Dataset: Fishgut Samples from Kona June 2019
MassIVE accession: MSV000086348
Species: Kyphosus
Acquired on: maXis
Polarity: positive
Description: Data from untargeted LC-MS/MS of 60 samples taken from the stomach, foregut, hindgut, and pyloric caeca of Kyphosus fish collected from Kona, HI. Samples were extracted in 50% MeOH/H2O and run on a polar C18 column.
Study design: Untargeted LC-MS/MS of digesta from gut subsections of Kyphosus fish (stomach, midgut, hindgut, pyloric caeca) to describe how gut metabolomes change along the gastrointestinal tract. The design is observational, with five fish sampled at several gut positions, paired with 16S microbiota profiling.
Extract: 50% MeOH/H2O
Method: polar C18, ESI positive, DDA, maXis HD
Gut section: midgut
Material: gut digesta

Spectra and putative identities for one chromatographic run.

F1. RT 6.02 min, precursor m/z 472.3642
(81.072 1) (97.103 1) (104.108 1) (107.086 1)(C8H11+) (109.099 1) (121.101 1)(C9H13+) (135.117 2)(C10H15+) (139.016 1) (144.102 5)(C7H14NO2+) (145.106 1)
(147.124 1) (159.118 1) (184.073 1) (211.206 1)(C14H27O+) (236.150 12) (237.153 1) (237.224 1) (259.060 1) (311.257 2)(C19H35O3+ (C7H15NO3 lost)) (312.259 1)
(327.120 1) (385.164 3) (386.169 1) (417.238 4) (470.308 1) (470.350 2) (472.364 100)(C26H50NO6+ (precursor))
Result: LDGTS 16:1, C26H49NO6, [M+H]+; lyso-DGTS or lyso-DGTA betaine lipid by its class-specific fragments. The chain is known only by its carbons and double bonds.

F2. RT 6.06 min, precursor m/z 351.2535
(79.055 23)(C6H7+) (91.054 44)(C7H7+) (93.070 43)(C7H9+) (95.086 30)(C7H11+) (105.070 76)(C8H9+) (107.085 37)(C8H11+) (117.070 25)(C9H9+) (119.086 76)(C9H11+) (121.101 42)(C9H13+) (129.070 22)(C10H9+)
(131.085 43)(C10H11+) (133.101 75)(C10H13+) (135.117 39)(C10H15+) (143.085 25)(C11H11+) (145.101 39)(C11H13+) (147.117 77)(C11H15+) (149.133 34)(C11H17+) (157.101 31)(C12H13+ (C9H22O4 lost)) (159.117 44)(C12H15+ (C9H20O4 lost)) (161.133 100)(C12H17+ (C9H18O4 lost))
(163.148 28)(C12H19+ (C9H16O4 lost)) (171.117 50)(C13H15+ (C8H20O4 lost)) (173.133 39)(C13H17+ (C8H18O4 lost)) (175.148 70)(C13H19+ (C8H16O4 lost)) (185.133 33)(C14H17+ (C7H18O4 lost)) (199.148 28) (241.196 54)(C18H25+ (C3H10O4 lost)) (259.206 89)(C18H27O+ (C3H8O3 lost))
Result: The ion is C21H35O4+. (p = 1.00)

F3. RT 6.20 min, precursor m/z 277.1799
(79.057 6) (81.070 15)(C6H9+ (C11H16O3 lost)) (91.056 9) (93.070 7)(C7H9+ (C10H16O3 lost)) (95.087 5) (105.071 9)(C8H9+ (C9H16O3 lost)) (107.085 6)(C8H11+ (C9H14O3 lost)) (109.065 7)(C7H9O+ (C10H16O2 lost)) (109.101 5)(C8H13+ (C9H12O3 lost)) (119.085 14)(C9H11+ (C8H14O3 lost))
(131.085 6)(C10H11+ (C7H14O3 lost)) (133.099 9) (135.116 4) (137.059 100)(C8H9O2+ (C9H16O lost)) (138.063 9) (147.116 13)(C11H15+ (C6H10O3 lost)) (149.098 7) (151.074 6)(C9H11O2+ (C8H14O lost)) (161.097 4)(C11H13O+ (C6H12O2 lost)) (175.112 6)(C12H15O+ (C5H10O2 lost))
(203.176 4) (227.107 5) (257.155 4)
Result: The ion is C17H25O3+. (p = 1.00)

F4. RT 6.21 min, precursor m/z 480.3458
(86.096 7)(C5H12N+) (104.107 66)(C5H14NO+) (105.111 4) (125.000 20)(C2H6O4P+) (133.102 3) (135.117 5)(C10H15+) (145.101 3) (149.131 2) (161.133 4) (163.150 3)
(166.062 3) (184.074 100)(C5H15NO4P+) (185.078 6) (201.161 2) (213.164 3) (215.178 2) (240.098 3) (257.227 2) (297.261 3) (365.317 3)
(383.328 8) (437.262 3) (449.259 2) (467.266 2) (477.384 3) (478.270 2) (478.319 3) (480.343 26)(C24H51NO6P+ (precursor))
Result: Ion C24H51NO6P+, likely [M+H]+ of C24H50NO6P; structure open. (p = 0.94)

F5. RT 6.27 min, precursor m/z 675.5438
(86.096 2) (125.000 2) (184.074 100)(C5H15NO4P+) (185.077 7) (186.078 1) (239.238 1) (313.273 3) (515.318 8) (516.325 3)
Result: [M+H]+ of SM 32:1;O2, C37H75N2O6P (rule-based lipid annotation).

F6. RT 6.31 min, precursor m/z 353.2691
(79.055 24)(C6H7+) (81.070 40)(C6H9+) (91.055 26)(C7H7+) (93.071 49)(C7H9+) (95.086 41)(C7H11+) (105.070 21)(C8H9+) (107.085 46)(C8H11+) (109.102 31)(C8H13+) (117.071 11)(C9H9+) (119.086 13)(C9H11+)
(121.101 57)(C9H13+) (123.115 18) (131.085 55)(C10H11+) (133.102 34) (135.117 77)(C10H15+) (137.132 10)(C10H17+) (145.101 30)(C11H13+) (147.117 33)(C11H15+) (149.132 59)(C11H17+) (159.116 35)(C12H15+ (C9H22O4 lost))
(161.133 22)(C12H17+ (C9H20O4 lost)) (163.149 20) (173.132 16)(C13H17+ (C8H20O4 lost)) (175.148 12)(C13H19+ (C8H18O4 lost)) (187.149 12)(C14H19+ (C7H18O4 lost)) (201.163 13) (243.210 29)(C18H27+ (C3H10O4 lost)) (261.222 100)(C18H29O+ (C3H8O3 lost))
Result: Ion C21H37O4+, likely [M+H]+ of C21H36O4; structure open. (p = 0.92)

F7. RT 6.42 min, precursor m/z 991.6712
(104.107 12)(C5H14NO+) (184.073 22)(C5H15NO4P+) (185.076 1) (478.330 5) (479.334 1) (496.340 100)(C24H51NO7P+) (497.343 25) (498.347 5) (510.355 1) (518.322 2)
(599.441 1) (991.670 15)(C48H101N2O14P2+ (precursor))
Result: The ion is C48H101N2O14P2+. Likely class: Glycerophospholipids. (p = 0.98)

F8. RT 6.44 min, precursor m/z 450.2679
(75.026 9)(C3H7S+) (79.055 11)(C6H7+) (93.070 10)(C7H9+) (102.054 12)(C4H8NO2+) (107.085 7)(C8H11+) (117.070 8)(C9H9+) (119.086 11)(C9H11+) (131.086 9)(C10H11+) (135.079 7)(C9H11O+) (145.103 8)
(147.118 6) (149.026 48)(C5H9O3S+) (156.066 9)(C7H10NO3+) (166.054 92)(C5H12NO3S+) (168.063 6) (169.059 6) (175.145 7) (183.117 6)(C14H15+) (184.072 21)(C9H12O4+•) (185.131 7)
(313.274 8)(C19H37O3+ (C6H3NOS lost)) (340.262 9) (384.250 9) (386.269 100)(C24H36NO3+ (CH4OS lost)) (387.272 33) (388.271 8) (447.282 20) (448.281 9)
Result: Ion C25H40NO4S+, likely [M+H]+ of C25H39NO4S; structure open. Likely class: Carboxylic acids and derivatives. (p = 0.95)

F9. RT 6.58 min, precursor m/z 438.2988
(84.081 4)(C5H10N+) (98.984 3)(H4O4P+) (109.101 2) (155.010 5)(C3H8O5P+) (167.105 4) (266.285 100)(C18H36N+ (C3H9O6P lost)) (267.287 19) (284.295 26)(C18H38NO+ (C3H7O5P lost)) (285.298 8) (315.120 3)
(340.324 2) (364.261 8)(C18H39NO4P+ (C3H6O2 lost)) (420.292 5) (438.299 7)(C21H45NO6P+ (precursor))
Result: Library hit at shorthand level: LPE O-16:1 | C21H44NO6P | [M+H]+.

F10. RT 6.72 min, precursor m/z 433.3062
(81.071 5)(C6H9+) (84.044 18)(C4H6NO+) (91.054 10)(C7H7+) (93.071 12)(C7H9+) (95.086 6)(C7H11+) (101.072 6) (105.070 8)(C8H9+) (107.087 11) (119.086 13)(C9H11+) (121.101 4)(C9H13+)
(129.067 16)(C5H9N2O2+) (130.050 100)(C5H8NO3+) (131.053 6) (131.085 3)(C10H11+) (133.101 18)(C10H13+) (135.118 5) (147.077 37)(C5H11N2O3+) (147.116 14)(C11H15+) (155.011 4) (157.102 6)(C12H13+)
(171.118 5) (173.134 4) (175.150 5) (203.181 14) (243.209 4) (269.226 5)(C20H29+ (C5H12N2O4 lost)) (287.237 4)(C20H31O+ (C5H10N2O3 lost)) (431.290 4)
Result: Lipid FA 20:4 amide of glutamine (C25H40N2O4, [M+H]+), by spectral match.

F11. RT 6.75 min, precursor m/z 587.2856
(91.055 7)(C7H7+) (93.070 7)(C7H9+) (95.086 6)(C7H11+) (105.070 8)(C8H9+) (107.085 9)(C8H11+) (119.086 13)(C9H11+) (121.101 9)(C9H13+) (131.086 12)(C10H11+) (133.101 16)(C10H13+) (135.117 8)(C10H15+)
(139.039 35)(C7H7O3+) (145.101 9)(C11H13+) (147.117 12)(C11H15+) (153.018 100)(C7H5O4+) (154.021 8) (159.117 10)(C12H15+) (161.133 13)(C12H17+) (165.055 17)(C9H9O3+) (173.133 10)(C13H17+) (175.148 7)(C13H19+)
(181.050 17)(C9H9O4+) (184.073 6) (187.148 7)(C14H19+) (193.086 5)(C11H13O3+) (195.066 7)(C10H11O4+) (201.164 7)(C15H21+) (241.195 7)(C18H25+) (243.211 8)(C18H27+)
Result: The ion is C32H43O10+. (p = 0.92)

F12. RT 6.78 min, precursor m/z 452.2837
(75.027 7)(C3H7S+) (79.054 3) (93.070 7)(C7H9+) (102.055 14)(C4H8NO2+) (105.069 4)(C8H9+) (107.085 3) (119.085 6)(C9H11+) (131.086 4)(C10H11+) (133.101 7)(C10H13+) (135.117 3)
(143.084 5) (145.101 4) (147.117 4)(C11H15+) (149.026 35) (156.065 11)(C7H10NO3+) (157.102 4)(C12H13+) (166.053 79)(C5H12NO3S+) (167.057 9) (168.050 7) (188.033 4)
(203.178 4) (282.278 10)(C18H36NO+ (C7H6O3S lost)) (342.283 4) (386.266 3) (388.285 100)(C24H38NO3+ (CH4OS lost)) (389.289 28) (390.294 5) (450.266 4)
Result: Ion C25H42NO4S+, likely [M+H]+ of C25H41NO4S; structure open. Likely class: Carboxylic acids and derivatives. (p = 0.96)

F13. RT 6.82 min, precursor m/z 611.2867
(421.239 2) (422.246 1) (433.234 3)(C23H33N2O6+ (C12H6N2 lost)) (434.238 2) (451.216 2)(C33H27N2+ (C2H12N2O6 lost)) (465.229 7)(C29H29N4O2+ (C6H10O4 lost)) (466.236 5) (467.239 1) (479.246 2) (493.259 1)
(494.269 5)(C33H36NO3+ (C2H3N3O3 lost)) (495.272 2) (507.270 1) (523.233 2)(C31H31N4O4+ (C4H8O2 lost)) (535.271 1) (537.250 5)(C32H33N4O4+ (C3H6O2 lost)) (538.259 29)(C34H36NO5+ (CH3N3O lost)) (539.261 10) (540.261 1) (551.265 4)(C33H35N4O4+ (C2H4O2 lost))
(552.271 2) (565.283 6)(C34H37N4O4+ (CH2O2 lost)) (566.288 3) (567.297 31)(C34H39N4O4+ (CO2 lost)) (568.300 12) (569.302 3) (579.260 2)(C34H35N4O5+ (CH4O lost)) (611.287 100)(C35H39N4O6+ (precursor))
Result: Ion C35H39N4O6+, likely [M+H]+ of C35H38N4O6; structure open. Likely class: Tetrapyrroles and derivatives. (p = 0.96)

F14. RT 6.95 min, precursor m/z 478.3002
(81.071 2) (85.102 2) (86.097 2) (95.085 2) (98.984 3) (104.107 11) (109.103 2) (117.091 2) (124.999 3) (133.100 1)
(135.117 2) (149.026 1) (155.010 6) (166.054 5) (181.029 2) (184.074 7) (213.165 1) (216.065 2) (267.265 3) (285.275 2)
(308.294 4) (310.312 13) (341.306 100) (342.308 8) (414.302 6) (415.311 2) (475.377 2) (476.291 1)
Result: Unknown.

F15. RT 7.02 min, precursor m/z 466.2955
(91.054 11)(C7H7+) (95.085 6)(C7H11+) (105.070 8)(C8H9+) (107.085 5)(C8H11+) (117.069 10)(C9H9+) (119.049 17)(C8H7O+) (119.085 7)(C9H11+) (121.102 5)(C9H13+) (123.044 14)(C7H7O2+) (129.071 5)(C10H9+)
(131.087 13) (133.101 8)(C10H13+) (136.076 100)(C8H10NO+) (137.078 10) (143.087 6) (145.101 11)(C11H13+) (147.045 16)(C9H7O2+) (147.115 5) (157.101 6)(C12H13+) (159.117 8)(C12H15+)
(165.055 72)(C9H9O3+) (166.059 11) (169.100 5) (171.117 6)(C13H15+) (173.133 7)(C13H17+) (182.082 31)(C9H12NO3+) (187.149 7)(C14H19+) (201.165 10)(C15H21+)
Result: [M+H]+ of FA 20:5 amide of tyrosine, C29H39NO4; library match, given at the level the spectrum supports. (N-acyl amide)

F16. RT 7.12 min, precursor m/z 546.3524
(86.096 6)(C5H12N+) (104.107 33)(C5H14NO+) (146.984 21)(C4H4O4P+) (184.073 8) (207.997 19) (341.305 25)(C21H41O3+) (342.314 4) (443.252 4) (468.313 3) (487.279 100)(C23H45NaO7P+ (C3H9N lost))
(488.284 28) (489.284 7) (543.341 8) (546.352 13)(C26H54NNaO7P+ (precursor))
Result: [M+Na]+ of C26H54NO7P. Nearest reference: LPC 18:0; the fit is partial. The spectrum gives chain length, not branching or attachment site.

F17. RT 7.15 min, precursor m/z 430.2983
(93.070 6)(C7H9+) (95.086 7)(C7H11+) (102.055 21)(C4H8NO2+) (105.070 8)(C8H9+) (107.086 5)(C8H11+) (117.071 5) (119.084 5) (120.065 18)(C4H10NO3+) (121.102 7)(C9H13+) (131.085 7)(C10H11+)
(133.103 5) (135.081 5)(C9H11O+) (143.085 7)(C11H11+) (147.081 5)(C10H11O+) (147.119 5) (149.027 20)(C5H9O3S+) (159.118 7)(C12H15+) (166.053 36)(C5H12NO3S+) (167.085 4)(C13H11+) (199.149 5)(C15H19+)
(269.229 7)(C17H33S+ (C6H11NO4 lost)) (292.263 8)(C19H34NO+ (C4H10O3S lost)) (311.238 6)(C22H31O+ (CH13NO3S lost)) (320.295 23)(C21H38NO+ (C2H6O3S lost)) (321.297 6) (366.300 100)(C22H40NO3+ (CH4OS lost)) (367.306 31) (384.325 4)
Result: Ion C23H44NO4S+, likely [M+H]+ of C23H43NO4S; structure open. Likely class: Carboxylic acids and derivatives. (p = 0.90)

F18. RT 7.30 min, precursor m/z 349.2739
(81.069 2) (93.071 3) (105.069 2) (107.085 7)(C8H11+) (109.064 7)(C7H9O+) (109.101 2) (119.086 3) (121.099 2) (123.080 41)(C8H11O+) (123.117 4)
(133.100 4) (135.081 4) (137.097 4)(C9H13O+) (149.133 3) (151.112 8)(C10H15O+ (C12H22O2 lost)) (161.132 3) (165.126 3) (179.143 100)(C12H19O+ (C10H18O2 lost)) (180.147 8) (193.158 5)(C13H21O+ (C9H16O2 lost))
(248.200 15) (249.209 2) (275.201 3) (293.212 38)(C18H29O3+ (C4H8 lost)) (294.212 8) (331.265 4) (332.264 2) (349.273 40)(C22H37O3+ (precursor))
Result: Ion C22H37O3+, likely [M+H]+ of C22H36O3; structure open. (p = 0.91).
Structure candidates for C22H36O3 [M+H]+, most likely first: 12,15-Epoxy-13,14-dimethyleicosa-10,12,14-trienoic acid, CCCCCc1oc(C=CCCCCCCCCC(=O)O)c(C)c1C (50%); 10-(4-octylfuran-3-yl)dec-8-enoic acid, CCCCCCCCc1cocc1CC=CCCCCCCC(=O)O (4%); none of these (46%)

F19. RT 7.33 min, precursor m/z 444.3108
(91.054 4)(C7H7+) (109.101 4)(C8H13+) (119.049 9)(C8H7O+) (123.044 21)(C7H7O2+) (133.102 3)(C10H13+) (136.075 100)(C8H10NO+) (137.079 10) (142.939 3) (147.044 8)(C9H7O2+) (161.132 6)
(165.055 87)(C9H9O3+) (166.056 11) (182.082 65)(C9H12NO3+) (183.082 3) (184.074 3) (263.239 3) (444.309 6)(C27H42NO4+ (precursor))
Result: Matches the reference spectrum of FA 18:2 amide of tyrosine: C27H41NO4, ion [M+H]+. The chain is known only by its carbons and double bonds. (N-acyl amide)

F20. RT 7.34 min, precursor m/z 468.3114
(91.054 14)(C7H7+) (93.069 6)(C7H9+) (95.086 5)(C7H11+) (105.070 9)(C8H9+) (119.049 13)(C8H7O+) (119.085 13)(C9H11+) (121.101 7)(C9H13+) (123.044 18)(C7H7O2+) (131.086 7)(C10H11+) (133.102 9)(C10H13+)
(136.076 100)(C8H10NO+) (137.078 9) (147.044 15)(C9H7O2+) (155.010 4) (157.100 5)(C12H13+) (161.132 4)(C12H17+) (165.055 73)(C9H9O3+) (166.058 7) (171.118 6)(C13H15+) (182.082 37)(C9H12NO3+)
(183.084 5) (185.132 5)(C14H17+) (189.164 5)(C14H21+) (203.179 10)(C15H23+) (287.237 6)(C20H31O+ (C9H11NO3 lost)) (294.316 26) (295.320 6) (312.328 8)
Result: Lipid FA 20:4 amide of tyrosine (C29H41NO4, [M+H]+), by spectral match. Compound class: N-acyl amide.

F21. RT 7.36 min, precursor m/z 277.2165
(79.055 36)(C6H7+ (C12H22O2 lost)) (81.070 50)(C6H9+ (C12H20O2 lost)) (91.054 47)(C7H7+ (C11H22O2 lost)) (93.070 98)(C7H9+ (C11H20O2 lost)) (95.086 71)(C7H11+ (C11H18O2 lost)) (105.070 47)(C8H9+ (C10H20O2 lost)) (107.086 82)(C8H11+ (C10H18O2 lost)) (109.101 29)(C8H13+ (C10H16O2 lost)) (119.086 36)(C9H11+ (C9H18O2 lost)) (121.101 100)(C9H13+ (C9H16O2 lost))
(129.071 24) (131.085 36)(C10H11+ (C8H18O2 lost)) (133.102 75)(C10H13+ (C8H16O2 lost)) (135.117 81)(C10H15+ (C8H14O2 lost)) (136.120 19) (147.117 68)(C11H15+ (C7H14O2 lost)) (149.096 27)(C10H13O+ (C8H16O lost)) (149.134 33) (161.131 31) (163.112 17)(C11H15O+ (C7H14O lost))
(163.149 58)(C12H19+ (C6H10O2 lost)) (171.119 24) (175.111 20)(C12H15O+ (C6H14O lost)) (175.148 23)(C13H19+ (C5H10O2 lost)) (221.153 22)(C14H21O2+ (C4H8 lost)) (235.168 19) (241.195 19)(C18H25+ (2 H2O lost)) (277.217 53)(C18H29O2+ (precursor))
Result: The ion is C18H29O2+. (p = 1.00)

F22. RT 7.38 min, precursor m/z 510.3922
(86.097 10)(C5H12N+) (104.107 100)(C5H14NO+) (105.110 5) (125.000 25)(C2H6O4P+) (155.012 1) (166.062 4) (176.992 4) (181.026 3) (184.073 72)(C5H15NO4P+) (185.076 5)
(195.003 9) (240.101 3) (269.041 2) (313.272 7) (314.277 2) (415.224 1) (433.229 1) (492.388 1) (507.269 6) (508.270 3)
(508.376 7) (510.392 53)(C26H57NO6P+ (precursor))
Result: LPC O-18:0, C26H56NO6P, [M+H]+ (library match). Branching and the place of the chain on the backbone are not determined.
